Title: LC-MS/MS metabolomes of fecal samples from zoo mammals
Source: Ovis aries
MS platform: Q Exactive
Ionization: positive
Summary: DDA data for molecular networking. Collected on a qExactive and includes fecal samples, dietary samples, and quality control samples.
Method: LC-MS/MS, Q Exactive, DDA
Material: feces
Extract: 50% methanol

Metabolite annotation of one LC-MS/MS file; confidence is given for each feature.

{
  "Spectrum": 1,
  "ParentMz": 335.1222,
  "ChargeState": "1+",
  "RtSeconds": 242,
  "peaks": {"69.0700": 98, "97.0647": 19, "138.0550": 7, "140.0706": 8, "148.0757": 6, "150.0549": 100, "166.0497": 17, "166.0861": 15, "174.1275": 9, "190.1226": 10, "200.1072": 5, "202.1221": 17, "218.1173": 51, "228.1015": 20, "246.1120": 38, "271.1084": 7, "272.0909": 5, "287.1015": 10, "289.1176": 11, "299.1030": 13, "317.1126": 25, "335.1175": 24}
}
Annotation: Composition C16H19N2O6+; not identified further.
Peak assignments: 317.1126 C16H17N2O5+ loss of H2O | 299.1030 C16H15N2O4+ loss of 2 H2O | 289.1176 C15H17N2O4+ loss of CH2O2 | 287.1015 C15H15N2O4+ loss of CH4O2 | 272.0909 C15H14NO4+ loss of CH5NO2 | 271.1084 C15H15N2O3+ loss of CH2O2 + H2O | 246.1120 C14H16NO3+ loss of C2H3NO3 | 228.1015 C14H14NO2+ loss of C2H5NO4 | 218.1173 C13H16NO2+ loss of C3H3NO4 | 202.1221 C13H16NO+ loss of C3H3NO5 | 200.1072 C13H14NO+ loss of C3H5NO5 | 190.1226 C12H16NO+ loss of C4H3NO5 | 174.1275 C12H16N+ loss of C4H3NO6 | 166.0861 C9H12NO2+ loss of C7H7NO4 | 166.0497 C8H8NO3+ loss of C8H11NO3 | 150.0549 C8H8NO2+ loss of C8H11NO4 | 148.0757 C9H10NO+ loss of C7H9NO5 | 140.0706 C7H10NO2+ loss of C9H9NO4 | 138.0550 C7H8NO2+ loss of C9H11NO4 | 97.0647 C6H9O+ | 69.0700 C5H9+

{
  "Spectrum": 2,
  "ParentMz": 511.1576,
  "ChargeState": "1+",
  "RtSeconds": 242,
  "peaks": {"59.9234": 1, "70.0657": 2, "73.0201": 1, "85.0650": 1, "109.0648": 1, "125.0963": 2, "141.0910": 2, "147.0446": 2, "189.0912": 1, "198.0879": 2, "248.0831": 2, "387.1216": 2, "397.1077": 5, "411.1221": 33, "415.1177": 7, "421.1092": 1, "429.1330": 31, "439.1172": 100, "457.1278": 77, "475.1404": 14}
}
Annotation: Tentative composition C27H27O10+.
Peak assignments: 475.1404 C27H23O8+ loss of 2 H2O | 457.1278 C27H21O7+ loss of 3 H2O | 439.1172 C27H19O6+ loss of H8O4 | 429.1330 C26H21O6+ loss of CH6O4 | 415.1177 C25H19O6+ loss of C2H8O4 | 411.1221 C26H19O5+ loss of CH8O5 | 397.1077 C25H17O5+ loss of C2H10O5

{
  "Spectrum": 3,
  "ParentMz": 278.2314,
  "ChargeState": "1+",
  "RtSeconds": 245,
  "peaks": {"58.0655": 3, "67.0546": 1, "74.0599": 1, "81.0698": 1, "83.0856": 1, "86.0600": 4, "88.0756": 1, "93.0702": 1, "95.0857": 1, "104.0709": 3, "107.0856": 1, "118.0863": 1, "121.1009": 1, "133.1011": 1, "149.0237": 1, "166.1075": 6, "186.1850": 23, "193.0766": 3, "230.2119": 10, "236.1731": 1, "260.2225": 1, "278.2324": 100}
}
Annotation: Composition C14H32NO4+; not identified further. Likely class: Organonitrogen compounds.
Peak assignments: 278.2324 C14H32NO4+ precursor | 230.2119 C13H28NO2+ loss of CH4O2 | 186.1850 C11H24NO+ loss of C3H8O3 | 166.1075 C6H16NO4+ loss of C8H16 | 107.0856 C8H11+ loss of C6H21NO4 | 104.0709 C4H10NO2+ loss of C10H22O2 | 93.0702 C7H9+ loss of C7H23NO4 | 88.0756 C4H10NO+ loss of C10H22O3 | 86.0600 C4H8NO+ loss of C10H24O3 | 74.0599 C3H8NO+ | 58.0655 C3H8N+

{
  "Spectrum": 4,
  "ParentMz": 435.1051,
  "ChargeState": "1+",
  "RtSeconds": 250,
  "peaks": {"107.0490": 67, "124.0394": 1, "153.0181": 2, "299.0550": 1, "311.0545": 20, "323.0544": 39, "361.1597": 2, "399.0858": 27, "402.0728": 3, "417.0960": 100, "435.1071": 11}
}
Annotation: Composition C24H19O8+; not identified further.
Peak assignments: 435.1071 C24H19O8+ precursor | 417.0960 C24H17O7+ loss of H2O | 399.0858 C24H15O6+ loss of 2 H2O | 323.0544 C18H11O6+ loss of C6H8O2 | 311.0545 C17H11O6+ loss of C7H8O2 | 107.0490 C7H7O+

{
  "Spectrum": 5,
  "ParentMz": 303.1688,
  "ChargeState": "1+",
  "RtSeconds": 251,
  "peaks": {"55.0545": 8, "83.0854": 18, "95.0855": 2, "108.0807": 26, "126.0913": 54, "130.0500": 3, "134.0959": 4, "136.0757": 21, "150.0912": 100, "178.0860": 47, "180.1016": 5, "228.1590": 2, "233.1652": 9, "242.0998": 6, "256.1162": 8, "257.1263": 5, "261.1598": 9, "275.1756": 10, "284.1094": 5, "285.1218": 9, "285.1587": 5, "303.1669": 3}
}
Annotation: Composition C17H23N2O3+; not identified further.
Peak assignments: 303.1669 C17H23N2O3+ precursor | 285.1587 C17H21N2O2+ loss of H2O | 275.1756 C16H23N2O2+ loss of CO | 261.1598 C15H21N2O2+ loss of C2H2O | 233.1652 C14H21N2O+ loss of C3H2O2 | 180.1016 C10H14NO2+ loss of C7H9NO | 178.0860 C10H12NO2+ loss of C7H11NO | 150.0912 C9H12NO+ loss of C8H11NO2 | 136.0757 C8H10NO+ loss of C9H13NO2 | 134.0959 C9H12N+ loss of C8H11NO3 | 126.0913 C7H12NO+ loss of C10H11NO2 | 108.0807 C7H10N+ loss of C10H13NO3 | 83.0854 C6H11+ | 55.0545 C4H7+

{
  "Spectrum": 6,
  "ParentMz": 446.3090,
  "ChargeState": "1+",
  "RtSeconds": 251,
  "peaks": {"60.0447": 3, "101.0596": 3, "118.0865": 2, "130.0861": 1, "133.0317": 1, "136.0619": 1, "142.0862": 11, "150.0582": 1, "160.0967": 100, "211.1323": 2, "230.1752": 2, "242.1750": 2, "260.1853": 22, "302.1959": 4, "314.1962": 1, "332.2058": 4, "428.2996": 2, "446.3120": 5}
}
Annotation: Tentative composition C23H44NO7+.
Peak assignments: 446.3120 C23H44NO7+ precursor | 302.1959 C15H28NO5+ loss of C8H16O2 | 260.1853 C13H26NO4+ loss of C10H18O3 | 160.0967 C7H14NO3+ | 142.0862 C7H12NO2+
Structure candidates for C23H43NO7 [M+H]+, most likely first: CCC1CCC(C)C(OC2C(C)CC(C)C(OC3OCC(C)(O)C(NC)C3O)C2O)O1, p=0.33 | none of these, p=0.67

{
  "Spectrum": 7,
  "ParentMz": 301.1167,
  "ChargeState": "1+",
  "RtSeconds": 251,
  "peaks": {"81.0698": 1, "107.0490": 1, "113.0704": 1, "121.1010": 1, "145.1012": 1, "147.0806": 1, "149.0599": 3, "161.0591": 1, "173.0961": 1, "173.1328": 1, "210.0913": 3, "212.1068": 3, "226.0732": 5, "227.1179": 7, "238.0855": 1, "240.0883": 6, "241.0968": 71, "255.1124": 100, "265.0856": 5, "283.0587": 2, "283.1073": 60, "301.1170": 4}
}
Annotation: Composition C16H17N2O4+; not identified further.
Peak assignments: 301.1170 C16H17N2O4+ precursor | 283.1073 C16H15N2O3+ loss of H2O | 255.1124 C15H15N2O2+ loss of CH2O2 | 241.0968 C14H13N2O2+ loss of C2H4O2 | 227.1179 C14H15N2O+ loss of C2H2O3

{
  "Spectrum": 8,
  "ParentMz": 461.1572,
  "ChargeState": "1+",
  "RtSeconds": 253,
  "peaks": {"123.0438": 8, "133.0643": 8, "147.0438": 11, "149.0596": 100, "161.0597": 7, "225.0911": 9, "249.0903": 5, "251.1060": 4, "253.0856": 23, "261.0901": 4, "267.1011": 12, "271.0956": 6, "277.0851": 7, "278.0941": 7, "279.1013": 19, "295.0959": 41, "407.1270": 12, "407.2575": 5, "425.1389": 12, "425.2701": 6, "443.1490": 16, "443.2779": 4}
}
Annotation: Composition C27H25O7+; not identified further.
Peak assignments: 443.1490 C27H23O6+ loss of H2O | 425.1389 C27H21O5+ loss of 2 H2O | 407.1270 C27H19O4+ loss of 3 H2O | 295.0959 C18H15O4+ loss of C9H10O3 | 279.1013 C18H15O3+ loss of C9H10O4 | 277.0851 C18H13O3+ loss of C9H12O4 | 271.0956 C16H15O4+ loss of C11H10O3 | 267.1011 C17H15O3+ loss of C10H10O4 | 261.0901 C18H13O2+ | 253.0856 C16H13O3+ | 251.1060 C17H15O2+ | 249.0903 C17H13O2+ | 225.0911 C15H13O2+ | 161.0597 C10H9O2+ | 149.0596 C9H9O2+ | 147.0438 C9H7O2+ | 133.0643 C9H9O+ | 123.0438 C7H7O2+

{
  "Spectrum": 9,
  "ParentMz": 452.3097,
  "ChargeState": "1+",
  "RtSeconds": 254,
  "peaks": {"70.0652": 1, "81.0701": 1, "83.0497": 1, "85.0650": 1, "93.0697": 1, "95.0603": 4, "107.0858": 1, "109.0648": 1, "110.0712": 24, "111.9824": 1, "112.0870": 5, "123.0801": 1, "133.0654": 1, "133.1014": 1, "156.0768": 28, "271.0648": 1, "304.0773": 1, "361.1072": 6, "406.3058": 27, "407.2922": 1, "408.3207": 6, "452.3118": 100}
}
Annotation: C24H42N3O5+; most likely C24H41N3O5 as [M+H]+. No structure assigned.
Peak assignments: 452.3118 C24H42N3O5+ precursor | 408.3207 C23H42N3O3+ loss of CO2 | 406.3058 C23H40N3O3+ loss of CH2O2 | 156.0768 C6H10N3O2+ | 133.1014 C10H13+ | 112.0870 C5H10N3+ | 110.0712 C5H8N3+ | 107.0858 C8H11+ | 95.0603 C5H7N2+ | 93.0697 C7H9+ | 85.0650 C5H9O+ | 81.0701 C6H9+ | 70.0652 C4H8N+
Structure candidates for C24H41N3O5 [M+H]+, most likely first: O=C(O)CCCCCCCCCCCCCCCCC(=O)NC(Cc1cnc[nH]1)C(=O)O (in silico), p=0.12 | O=C(CCCCCCCC1OC1CCCCCCCCO)NC(Cc1cnc[nH]1)C(=O)O (in silico), p=0.04 | none of these, p=0.84

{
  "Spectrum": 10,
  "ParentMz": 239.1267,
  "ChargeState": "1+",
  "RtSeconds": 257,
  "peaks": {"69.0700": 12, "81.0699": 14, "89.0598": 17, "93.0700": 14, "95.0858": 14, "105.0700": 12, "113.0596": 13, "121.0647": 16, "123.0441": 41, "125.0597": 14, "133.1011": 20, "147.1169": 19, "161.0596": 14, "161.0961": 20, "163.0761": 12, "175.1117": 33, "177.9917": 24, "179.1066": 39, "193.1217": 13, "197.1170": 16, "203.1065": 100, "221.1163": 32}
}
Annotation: C13H19O4+; most likely C13H18O4 as [M+H]+. No structure assigned.
Peak assignments: 221.1163 C13H17O3+ loss of H2O | 203.1065 C13H15O2+ loss of 2 H2O | 197.1170 C11H17O3+ loss of C2H2O | 193.1217 C12H17O2+ loss of CH2O2 | 179.1066 C11H15O2+ loss of C2H4O2 | 175.1117 C12H15O+ loss of CH2O2 + H2O | 163.0761 C10H11O2+ loss of C3H8O2 | 161.0961 C11H13O+ loss of C2H6O3 | 161.0596 C10H9O2+ loss of C3H10O2 | 147.1169 C11H15+ loss of C2H4O4 | 133.1011 C10H13+ loss of C3H6O4 | 125.0597 C7H9O2+ loss of C6H10O2 | 123.0441 C7H7O2+ loss of C6H12O2 | 121.0647 C8H9O+ loss of C5H10O3 | 113.0596 C6H9O2+ loss of C7H10O2 | 105.0700 C8H9+ loss of C5H10O4 | 95.0858 C7H11+ loss of C6H8O4 | 93.0700 C7H9+ loss of C6H10O4 | 89.0598 C4H9O2+ loss of C9H10O2 | 81.0699 C6H9+ loss of C7H10O4 | 69.0700 C5H9+ loss of C8H10O4

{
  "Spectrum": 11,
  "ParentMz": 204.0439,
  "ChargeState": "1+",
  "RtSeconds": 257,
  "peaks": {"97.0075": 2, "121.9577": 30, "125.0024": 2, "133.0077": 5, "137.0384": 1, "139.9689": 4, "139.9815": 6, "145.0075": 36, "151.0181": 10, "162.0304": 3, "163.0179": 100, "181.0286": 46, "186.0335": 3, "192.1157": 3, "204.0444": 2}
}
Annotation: No confident match or formula.

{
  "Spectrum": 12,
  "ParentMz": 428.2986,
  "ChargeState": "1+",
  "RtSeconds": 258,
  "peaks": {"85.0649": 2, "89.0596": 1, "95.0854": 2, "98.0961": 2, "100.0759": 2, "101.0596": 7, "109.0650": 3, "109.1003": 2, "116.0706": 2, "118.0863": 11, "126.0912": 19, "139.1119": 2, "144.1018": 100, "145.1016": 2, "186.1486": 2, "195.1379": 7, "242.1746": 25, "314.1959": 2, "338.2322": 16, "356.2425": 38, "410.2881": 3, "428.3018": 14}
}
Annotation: Tentative composition C23H42NO6+.
Peak assignments: 428.3018 C23H42NO6+ precursor | 356.2425 C19H34NO5+ loss of C4H8O | 338.2322 C19H32NO4+ loss of C4H10O2 | 242.1746 C13H24NO3+ loss of C10H18O3 | 195.1379 C12H19O2+ | 144.1018 C7H14NO2+ | 126.0912 C7H12NO+ | 118.0863 C5H12NO2+ | 101.0596 C5H9O2+

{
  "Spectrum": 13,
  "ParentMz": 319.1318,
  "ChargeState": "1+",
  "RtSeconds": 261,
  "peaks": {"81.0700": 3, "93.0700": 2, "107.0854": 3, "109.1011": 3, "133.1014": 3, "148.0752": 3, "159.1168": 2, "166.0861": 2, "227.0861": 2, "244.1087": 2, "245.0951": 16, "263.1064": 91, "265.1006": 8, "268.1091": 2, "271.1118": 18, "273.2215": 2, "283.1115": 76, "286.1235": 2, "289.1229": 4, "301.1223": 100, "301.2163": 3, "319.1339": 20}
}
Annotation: Composition C21H19O3+; not identified further.
Peak assignments: 319.1339 C21H19O3+ precursor | 301.1223 C21H17O2+ loss of H2O | 283.1115 C21H15O+ loss of 2 H2O | 271.1118 C20H15O+ loss of CH4O2 | 265.1006 C21H13+ loss of 3 H2O | 263.1064 C18H15O2+ loss of C3H4O | 245.0951 C18H13O+ loss of C3H6O2

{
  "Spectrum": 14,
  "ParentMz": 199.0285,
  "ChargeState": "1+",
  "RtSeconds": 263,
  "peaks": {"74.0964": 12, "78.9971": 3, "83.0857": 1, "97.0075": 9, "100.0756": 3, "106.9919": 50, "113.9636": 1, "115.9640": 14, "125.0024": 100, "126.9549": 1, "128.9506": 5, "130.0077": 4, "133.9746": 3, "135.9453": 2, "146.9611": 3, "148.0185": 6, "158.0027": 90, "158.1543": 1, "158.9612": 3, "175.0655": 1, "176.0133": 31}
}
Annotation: Not annotated.

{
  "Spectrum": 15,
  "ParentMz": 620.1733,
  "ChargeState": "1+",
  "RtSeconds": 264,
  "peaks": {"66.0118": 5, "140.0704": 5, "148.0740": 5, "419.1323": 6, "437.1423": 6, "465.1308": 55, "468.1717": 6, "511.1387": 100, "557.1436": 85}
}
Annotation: C32H21F3N9O2+ fits the precursor and fragments; [M+H]+ of C32H20F3N9O2. Structure not assigned.
Peak assignments: 557.1436 C31H16F3N8+ loss of CH5NO2 | 511.1387 C29H18F3N4O2+ loss of C3H3N5 | 465.1308 C28H16F3N4+ loss of C4H5N5O2 | 437.1423 C26H18FN4O2+ loss of C6H3F2N5 | 419.1323 C23H17F2N4O2+ | 140.0704 C7H10NO2+

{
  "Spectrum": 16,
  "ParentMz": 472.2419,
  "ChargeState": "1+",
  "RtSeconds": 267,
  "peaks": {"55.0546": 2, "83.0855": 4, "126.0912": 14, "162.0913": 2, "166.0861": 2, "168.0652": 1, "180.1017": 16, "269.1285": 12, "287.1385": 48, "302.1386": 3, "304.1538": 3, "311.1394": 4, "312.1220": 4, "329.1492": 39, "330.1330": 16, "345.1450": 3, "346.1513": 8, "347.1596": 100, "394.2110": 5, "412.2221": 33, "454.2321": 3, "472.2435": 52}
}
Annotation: C25H34N3O6+; most likely C25H33N3O6 as [M+H]+. No structure assigned. Likely class: Tetrapyrroles and derivatives.
Peak assignments: 472.2435 C25H34N3O6+ precursor | 412.2221 C23H30N3O4+ loss of C2H4O2 | 394.2110 C23H28N3O3+ loss of C2H6O3 | 347.1596 C18H23N2O5+ loss of C7H11NO | 330.1330 C18H20NO5+ loss of C7H14N2O | 329.1492 C18H21N2O4+ loss of C7H13NO2 | 287.1385 C16H19N2O3+ loss of C9H15NO3 | 269.1285 C16H17N2O2+ | 180.1017 C10H14NO2+ | 126.0912 C7H12NO+ | 83.0855 C6H11+

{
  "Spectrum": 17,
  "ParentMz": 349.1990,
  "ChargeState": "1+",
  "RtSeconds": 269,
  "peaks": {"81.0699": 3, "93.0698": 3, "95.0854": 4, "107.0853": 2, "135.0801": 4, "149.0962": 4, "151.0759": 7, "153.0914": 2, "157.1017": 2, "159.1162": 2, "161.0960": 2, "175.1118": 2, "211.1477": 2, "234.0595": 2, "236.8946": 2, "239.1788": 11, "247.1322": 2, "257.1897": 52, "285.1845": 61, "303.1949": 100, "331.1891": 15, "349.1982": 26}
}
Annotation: C20H29O5+; most likely C20H28O5 as [M+H]+. No structure assigned.
Peak assignments: 349.1982 C20H29O5+ precursor | 331.1891 C20H27O4+ loss of H2O | 303.1949 C19H27O3+ loss of CH2O2 | 285.1845 C19H25O2+ loss of CH2O2 + H2O | 257.1897 C18H25O+ loss of C2H4O4 | 239.1788 C18H23+ loss of C2H6O5 | 151.0759 C9H11O2+ loss of C11H18O3
Structure candidates for C20H28O5 [M+H]+, most likely first: Gibberellin A53, C=C1CC23CC1(O)CCC2C1(C)CCCC(C)(C(=O)O)C1C3C(=O)O, p=0.14 | C=C1C(=O)OC23CCC4C(C)(C(=O)O)CCCC4(C)C2CCC1(O)C3, p=0.09 | none of these, p=0.77

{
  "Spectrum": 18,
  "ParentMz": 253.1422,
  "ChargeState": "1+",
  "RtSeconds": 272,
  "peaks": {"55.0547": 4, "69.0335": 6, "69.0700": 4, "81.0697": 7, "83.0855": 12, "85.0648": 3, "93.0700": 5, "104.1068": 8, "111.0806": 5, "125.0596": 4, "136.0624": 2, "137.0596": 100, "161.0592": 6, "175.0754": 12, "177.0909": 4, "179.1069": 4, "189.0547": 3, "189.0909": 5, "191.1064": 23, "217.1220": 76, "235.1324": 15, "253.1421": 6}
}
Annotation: C14H21O4+; most likely C14H20O4 as [M+H]+. No structure assigned.
Peak assignments: 253.1421 C14H21O4+ precursor | 235.1324 C14H19O3+ loss of H2O | 217.1220 C14H17O2+ loss of 2 H2O | 191.1064 C12H15O2+ loss of C2H6O2 | 189.0909 C12H13O2+ loss of C2H8O2 | 177.0909 C11H13O2+ loss of C3H8O2 | 175.0754 C11H11O2+ loss of C3H10O2 | 137.0596 C8H9O2+ loss of C6H12O2 | 111.0806 C7H11O+ loss of C7H10O3 | 93.0700 C7H9+ loss of C7H12O4 | 83.0855 C6H11+ loss of C8H10O4 | 81.0697 C6H9+ loss of C8H12O4 | 69.0335 C4H5O+ loss of C10H16O3 | 55.0547 C4H7+ loss of C10H14O4
Structure candidates for C14H20O4 [M+H]+, most likely first: 7-(3-hydroxy-5-methoxyphenyl)heptanoic acid, COc1cc(O)cc(CCCCCCC(=O)O)c1, p=0.16 | none of these, p=0.84

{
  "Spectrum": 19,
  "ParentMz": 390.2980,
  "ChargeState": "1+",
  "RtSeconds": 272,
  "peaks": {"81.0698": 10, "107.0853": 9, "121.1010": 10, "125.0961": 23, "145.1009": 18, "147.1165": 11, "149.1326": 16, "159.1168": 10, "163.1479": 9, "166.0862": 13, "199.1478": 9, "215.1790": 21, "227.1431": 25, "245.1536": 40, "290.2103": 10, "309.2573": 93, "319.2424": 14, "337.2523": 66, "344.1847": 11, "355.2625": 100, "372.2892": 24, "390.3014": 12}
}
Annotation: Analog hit: 12-Ketolithocholic acid | CC(CCC(=O)O)C1CCC2C3CCC4CC(O)CCC4(C)C3CC(=O)C12C | [M+H]+ | delta -0.9840 | +HN -O. That gives C24H39NO3 ([M+H]+). Probably O replaced by NH (such as acid to amide); the site is not known. The link is tentative.
Peak assignments: 390.3014 C24H40NO3+ precursor | 372.2892 C24H38NO2+ loss of H2O | 355.2625 C24H35O2+ loss of H2O + NH3 | 337.2523 C24H33O+ loss of 2 H2O + NH3 | 319.2424 C24H31+ loss of H9NO3 | 309.2573 C23H33+ loss of CH7NO3 | 245.1536 C16H21O2+ loss of C8H19NO | 215.1790 C16H23+ loss of C8H17NO3 | 199.1478 C15H19+ loss of C9H21NO3 | 163.1479 C12H19+ | 159.1168 C12H15+ | 149.1326 C11H17+ | 147.1165 C11H15+ | 145.1009 C11H13+ | 121.1010 C9H13+ | 107.0853 C8H11+ | 81.0698 C6H9+

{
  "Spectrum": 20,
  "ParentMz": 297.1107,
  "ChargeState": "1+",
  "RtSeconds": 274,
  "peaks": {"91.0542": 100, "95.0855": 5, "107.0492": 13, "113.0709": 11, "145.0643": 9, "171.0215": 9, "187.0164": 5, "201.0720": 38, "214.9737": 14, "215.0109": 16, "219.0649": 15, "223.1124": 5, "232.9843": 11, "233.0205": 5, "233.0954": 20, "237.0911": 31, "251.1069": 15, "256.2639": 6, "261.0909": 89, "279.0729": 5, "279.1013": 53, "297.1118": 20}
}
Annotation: Composition C18H17O4+; not identified further.
Peak assignments: 297.1118 C18H17O4+ precursor | 279.1013 C18H15O3+ loss of H2O | 261.0909 C18H13O2+ loss of 2 H2O | 251.1069 C17H15O2+ loss of CH2O2 | 237.0911 C16H13O2+ loss of C2H4O2 | 233.0954 C17H13O+ loss of CH2O2 + H2O | 223.1124 C16H15O+ loss of C2H2O3 | 219.0649 C12H11O4+ loss of C6H6 | 145.0643 C10H9O+ loss of C8H8O3 | 107.0492 C7H7O+ loss of C11H10O3 | 95.0855 C7H11+ | 91.0542 C7H7+

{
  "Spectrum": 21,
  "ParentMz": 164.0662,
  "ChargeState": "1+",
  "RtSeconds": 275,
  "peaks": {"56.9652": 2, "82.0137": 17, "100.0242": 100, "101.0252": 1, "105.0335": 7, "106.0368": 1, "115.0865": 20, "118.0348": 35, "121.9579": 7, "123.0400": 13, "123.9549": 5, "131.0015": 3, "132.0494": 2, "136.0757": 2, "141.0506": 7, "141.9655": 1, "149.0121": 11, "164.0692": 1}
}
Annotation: Unknown.

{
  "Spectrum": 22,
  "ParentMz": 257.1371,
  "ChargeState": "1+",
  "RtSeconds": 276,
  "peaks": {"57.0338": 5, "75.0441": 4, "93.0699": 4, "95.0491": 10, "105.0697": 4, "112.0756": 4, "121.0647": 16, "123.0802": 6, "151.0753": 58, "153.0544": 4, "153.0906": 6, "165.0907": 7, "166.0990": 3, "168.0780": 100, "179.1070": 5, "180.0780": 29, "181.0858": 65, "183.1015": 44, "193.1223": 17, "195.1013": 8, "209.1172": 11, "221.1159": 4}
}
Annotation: C13H21O5+; most likely C13H20O5 as [M+H]+. No structure assigned.
Peak assignments: 209.1172 C12H17O3+ loss of CH4O2 | 195.1013 C11H15O3+ loss of C2H6O2 | 193.1223 C12H17O2+ loss of CH2O2 + H2O | 183.1015 C10H15O3+ loss of C3H6O2 | 181.0858 C10H13O3+ loss of C3H8O2 | 180.0780 C10H12O3+• | 179.1070 C11H15O2+ loss of C2H6O3 | 168.0780 C9H12O3+• | 165.0907 C10H13O2+ loss of C3H8O3 | 153.0906 C9H13O2+ loss of C4H8O3 | 151.0753 C9H11O2+ loss of C4H10O3 | 123.0802 C8H11O+ loss of C5H10O4 | 121.0647 C8H9O+ loss of C5H12O4 | 95.0491 C6H7O+ loss of C7H14O4 | 93.0699 C7H9+ loss of C6H12O5 | 57.0338 C3H5O+

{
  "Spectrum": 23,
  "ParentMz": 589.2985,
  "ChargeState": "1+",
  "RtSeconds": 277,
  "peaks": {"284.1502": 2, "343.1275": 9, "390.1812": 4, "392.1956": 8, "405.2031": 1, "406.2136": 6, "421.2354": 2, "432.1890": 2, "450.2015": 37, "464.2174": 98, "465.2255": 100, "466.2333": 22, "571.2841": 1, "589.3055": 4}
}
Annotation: C33H41N4O6+; most likely C33H40N4O6 as [M+H]+. No structure assigned.
Peak assignments: 589.3055 C33H41N4O6+ precursor | 466.2333 C26H32N3O5+ loss of C7H9NO | 464.2174 C26H30N3O5+ loss of C7H11NO | 450.2015 C25H28N3O5+ loss of C8H13NO | 392.1956 C23H26N3O3+ loss of C10H15NO3 | 390.1812 C23H24N3O3+ loss of C10H17NO3 | 343.1275 C18H19N2O5+
Structure candidates for C33H40N4O6 [M+H]+, most likely first: CC=C1C(=CC2=NC(=Cc3[nH]c(CC4NC(=O)C(CC)=C4C)c(C)c3CCC(=O)O)C(CCC(=O)O)=C2C)NC(=O)C1C (in silico), p=0.13 | none of these, p=0.87

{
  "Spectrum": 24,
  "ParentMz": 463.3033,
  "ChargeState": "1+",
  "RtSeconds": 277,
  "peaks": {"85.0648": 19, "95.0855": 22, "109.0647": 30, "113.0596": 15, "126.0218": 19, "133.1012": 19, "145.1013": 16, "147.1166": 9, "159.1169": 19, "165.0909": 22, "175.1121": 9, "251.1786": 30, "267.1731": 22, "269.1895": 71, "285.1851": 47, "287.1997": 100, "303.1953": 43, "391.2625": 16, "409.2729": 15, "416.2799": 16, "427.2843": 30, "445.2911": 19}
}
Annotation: Composition C27H43O6+; not identified further.
Peak assignments: 427.2843 C27H39O4+ loss of 2 H2O | 409.2729 C27H37O3+ loss of 3 H2O | 391.2625 C27H35O2+ loss of H8O4 | 303.1953 C19H27O3+ loss of C8H16O3 | 287.1997 C19H27O2+ loss of C8H16O4 | 285.1851 C19H25O2+ loss of C8H18O4 | 269.1895 C19H25O+ loss of C8H18O5 | 251.1786 C19H23+ | 175.1121 C12H15O+ | 165.0909 C10H13O2+ | 159.1169 C12H15+ | 147.1166 C11H15+ | 145.1013 C11H13+ | 133.1012 C10H13+ | 113.0596 C6H9O2+ | 109.0647 C7H9O+ | 95.0855 C7H11+ | 85.0648 C5H9O+

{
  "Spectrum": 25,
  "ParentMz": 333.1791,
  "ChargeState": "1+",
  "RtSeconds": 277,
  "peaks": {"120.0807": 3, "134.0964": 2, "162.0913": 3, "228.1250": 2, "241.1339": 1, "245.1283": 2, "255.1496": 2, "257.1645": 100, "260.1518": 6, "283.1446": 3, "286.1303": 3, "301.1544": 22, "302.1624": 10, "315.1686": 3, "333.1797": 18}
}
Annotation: C18H25N2O4+; most likely C18H24N2O4 as [M+H]+. No structure assigned.
Peak assignments: 333.1797 C18H25N2O4+ precursor | 302.1624 C17H22N2O3+• | 301.1544 C17H21N2O3+ loss of CH4O | 257.1645 C16H21N2O+ loss of C2H4O3
